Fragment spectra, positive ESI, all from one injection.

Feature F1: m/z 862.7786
minor: 369.351 [C27H45+]; 591.531 [C38H71O4+]; 561.484 [C36H65O4+]
intermediate: 563.501 [C36H67O4+]; 589.517 [C38H69O4+]; 565.517 [C36H69O4+]; 575.501 [C37H67O4+]; 577.517 [C37H69O4+]; 603.532 [C39H71O4+]
dominant: 862.779 [C54H104NO6+ precursor]
ID: [M+NH4]+ of TG 51:2, C54H100O6 (rule-based lipid annotation). Only the total of carbons and double bonds is known. It comes off at 10.6 min.

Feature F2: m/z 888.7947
minor: 579.528
intermediate: 589.515 [C38H69O4+]; 591.529; 601.514 [C39H69O4+]; 575.498; 615.529; 870.854
dominant: 888.795 [C56H106NO6+ precursor]; 577.513; 603.529
ID: Lipid: TG 53:3 (C56H102O6, [M+NH4]+). It comes off at 10.6 min.

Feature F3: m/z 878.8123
minor: 551.500 [C35H67O4+]; 875.990; 861.781
dominant: 579.528; 878.806 [C55H108NO6+ precursor]; 605.544; 577.514
ID: Level 3: TG 52:1 | C55H104O6 | [M+NH4]+. It comes off at 10.9 min.

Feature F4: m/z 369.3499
minor: 149.133 [C11H17+]; 243.210 [C18H27+ loss of C9H18]; 215.179 [C16H23+ loss of C11H22]; 133.102 [C10H13+]; 259.242 [C19H31+ loss of C8H14]
intermediate: 161.133 [C12H17+]; 147.117 [C11H15+]; 135.118 [C10H15+]; 175.148 [C13H19+ loss of C14H26]
dominant: 369.350 [C27H45+ precursor]
ID: The ion is C27H45+. Class: Steroids and steroid derivatives. It comes off at 10.8 min.

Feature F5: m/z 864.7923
minor: 551.500 [C35H67O4+]; 605.546 [C39H73O4+]; 579.530 [C37H71O4+]; 537.484
intermediate: 565.516 [C36H69O4+]; 591.531 [C38H71O4+]; 577.516 [C37H69O4+]; 563.500 [C36H67O4+]; 838.779 [C52H104NO6+ loss of C2H2]
dominant: 864.794 [C54H106NO6+ precursor]
ID: triacylglycerol; TG 51:1; C54H102O6; [M+NH4]+. Only the total of carbons and double bonds is known. It comes off at 10.8 min.

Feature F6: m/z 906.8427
minor: 894.838; 551.499
intermediate: 633.578 [C41H77O4+]; 579.531 [C37H71O4+]; 577.516 [C37H69O4+]; 880.825
dominant: 906.838 [C57H112NO6+ precursor]; 605.546 [C39H73O4+]; 607.561 [C39H75O4+]
ID: Lipid: TG 54:1 (C57H108O6, [M+NH4]+). It comes off at 11.1 min.

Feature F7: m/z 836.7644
minor: 549.485 [C35H65O4+]; 591.531 [C38H71O4+]; 565.516 [C36H69O4+]; 535.468
intermediate: 537.485 [C34H65O4+]; 577.517 [C37H69O4+]; 551.500 [C35H67O4+]
dominant: 836.764 [C52H102NO6+ precursor]; 563.501 [C36H67O4+]
ID: Lipid: TG 49:1 (C52H98O6, [M+NH4]+). It comes off at 10.5 min.

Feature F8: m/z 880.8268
minor: 551.499
intermediate: 607.562 [C39H75O4+]; 866.809
dominant: 579.530; 880.823 [C55H110NO6+ precursor]
ID: Lipid: TG 52:0 (C55H106O6, [M+NH4]+). It comes off at 11.1 min.

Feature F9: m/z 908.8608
minor: 890.840; 369.349 [C27H45+]; 617.581; 593.580; 591.567
intermediate: 635.592 [C41H79O4+]; 579.530 [C37H71O4+]; 551.499 [C35H67O4+]
dominant: 908.857 [C57H114NO6+ precursor]; 607.562 [C39H75O4+]
ID: Lipid: TG 54:0 (C57H110O6, [M+NH4]+). It comes off at 11.3 min.

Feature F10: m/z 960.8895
minor: 577.513
intermediate: 939.828; 661.608 [C43H81O4+]; 934.871; 603.531 [C39H71O4+]; 663.624 [C43H83O4+]; 687.623 [C45H83O4+]; 659.593 [C43H79O4+]; 575.500 [C37H67O4+]
dominant: 960.889 [C61H118NO6+ precursor]
ID: Lipid: TG 58:2 (C61H114O6, [M+NH4]+). It comes off at 11.4 min.

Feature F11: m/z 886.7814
minor: 591.531 [C38H71O4+]; 866.807
intermediate: 589.516 [C38H69O4+]; 599.500 [C39H67O4+]; 587.500 [C38H67O4+]; 869.753 [C56H101O6+ loss of NH3]; 863.774; 601.515 [C39H69O4+]; 868.842
dominant: 886.779 [C56H104NO6+ precursor]
ID: Level 3: TG 53:4 | C56H100O6 | [M+NH4]+. It comes off at 10.4 min.

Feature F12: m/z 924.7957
minor: 575.501 [C37H67O4+]; 601.516 [C39H69O4+]; 906.754
intermediate: 603.532 [C39H71O4+]; 625.516 [C41H69O4+]; 907.770 [C59H103O6+ loss of NH3]; 651.532 [C43H71O4+]; 627.531 [C41H71O4+]; 577.516 [C37H69O4+]
dominant: 924.793 [C59H106NO6+ precursor]
ID: Lipid: TG 56:6 (C59H102O6, [M+NH4]+). It comes off at 10.4 min.

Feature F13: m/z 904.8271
minor: 606.550; 575.500 [C37H67O4+]; 887.799 [C57H107O6+ loss of NH3]; 579.531 [C37H71O4+]
intermediate: 631.562 [C41H75O4+]; 607.561 [C39H75O4+]; 577.516 [C37H69O4+]
dominant: 904.822 [C57H110NO6+ precursor]; 605.544; 603.530 [C39H71O4+]
ID: Lipid: TG 54:2 (C57H106O6, [M+NH4]+). It comes off at 10.9 min.

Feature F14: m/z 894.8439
minor: 551.497
intermediate: 866.807; 593.541
dominant: 579.530; 880.824; 607.561 [C39H75O4+]; 894.838 [C56H112NO6+ precursor]
ID: triacylglycerol; TG 53:0; C56H108O6; [M+NH4]+. It comes off at 11.1 min.

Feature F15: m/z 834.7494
minor: 577.514; 549.483 [C35H65O4+]; 589.514 [C38H69O4+]; 547.468 [C35H63O4+]
intermediate: 575.500 [C37H67O4+]; 535.468 [C34H63O4+]; 563.499 [C36H67O4+]
dominant: 834.746 [C52H100NO6+ precursor]; 561.484 [C36H65O4+]; 537.484 [C34H65O4+]
ID: triacylglycerol; TG 49:2; C52H96O6; [M+NH4]+. It comes off at 10.3 min.

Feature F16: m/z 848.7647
intermediate: 603.531 [C39H71O4+]; 831.739 [C53H99O6+ loss of NH3]; 547.469 [C35H63O4+]; 577.067; 263.236 [C18H31O+]
dominant: 575.498; 551.498; 848.762 [C53H102NO6+ precursor]; 549.483; 577.513
ID: [M+NH4]+ of TG 50:2, C53H98O6 (rule-based lipid annotation). Only the total of carbons and double bonds is known. It comes off at 10.4 min.

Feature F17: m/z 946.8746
intermediate: 591.567 [C39H75O3+]; 864.829 [C59H108O3+•]; 565.551 [C37H73O3+]; 649.607; 673.606; 647.590; 369.349 [C27H45+]; 577.514
dominant: 946.871 [C60H116NO6+ precursor]; 784.578
ID: Level 3: TG 57:2 | C60H112O6 | [M+NH4]+. It comes off at 11.3 min.

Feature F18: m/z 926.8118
minor: 577.515 [C37H69O4+]; 603.530 [C39H71O4+]; 287.236 [C20H31O+]
intermediate: 605.547 [C39H73O4+]; 920.857; 627.532 [C41H71O4+]; 909.784 [C59H105O6+ loss of NH3]; 625.515 [C41H69O4+]; 653.546 [C43H73O4+]
dominant: 926.808 [C59H108NO6+ precursor]
ID: Lipid: TG 56:5 (C59H104O6, [M+NH4]+). Sum composition; the individual chains are not resolved. It comes off at 10.6 min.

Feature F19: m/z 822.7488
minor: 805.721; 820.111; 605.547
intermediate: 796.733 [C49H98NO6+ loss of C2H2]; 521.454 [C33H61O4+]
dominant: 523.467; 549.483; 822.745 [C51H100NO6+ precursor]; 577.514; 551.500 [C35H67O4+]
ID: Level 3: TG 48:1 | C51H96O6 | [M+NH4]+. It comes off at 10.4 min.

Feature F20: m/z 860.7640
minor: 837.758; 573.483 [C37H65O4+]; 589.514 [C38H69O4+]
intermediate: 563.500 [C36H67O4+]; 561.484 [C36H65O4+]; 587.499 [C38H67O4+]; 601.515 [C39H69O4+]; 575.499 [C37H67O4+]; 843.737 [C54H99O6+ loss of NH3]
dominant: 860.761 [C54H102NO6+ precursor]
ID: [M+NH4]+ of TG 51:3, C54H98O6 (rule-based lipid annotation). Sum composition; the individual chains are not resolved. It comes off at 10.3 min.

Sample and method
Source: Homo sapiens
Study design: Human plasma lipidomics after dietary interventions: a saturated versus monounsaturated fat diet for 4 weeks, or overfeeding for 2 weeks. Runs are mostly individual plasma samples plus reference pooled samples.
Sample: material: plasma
Data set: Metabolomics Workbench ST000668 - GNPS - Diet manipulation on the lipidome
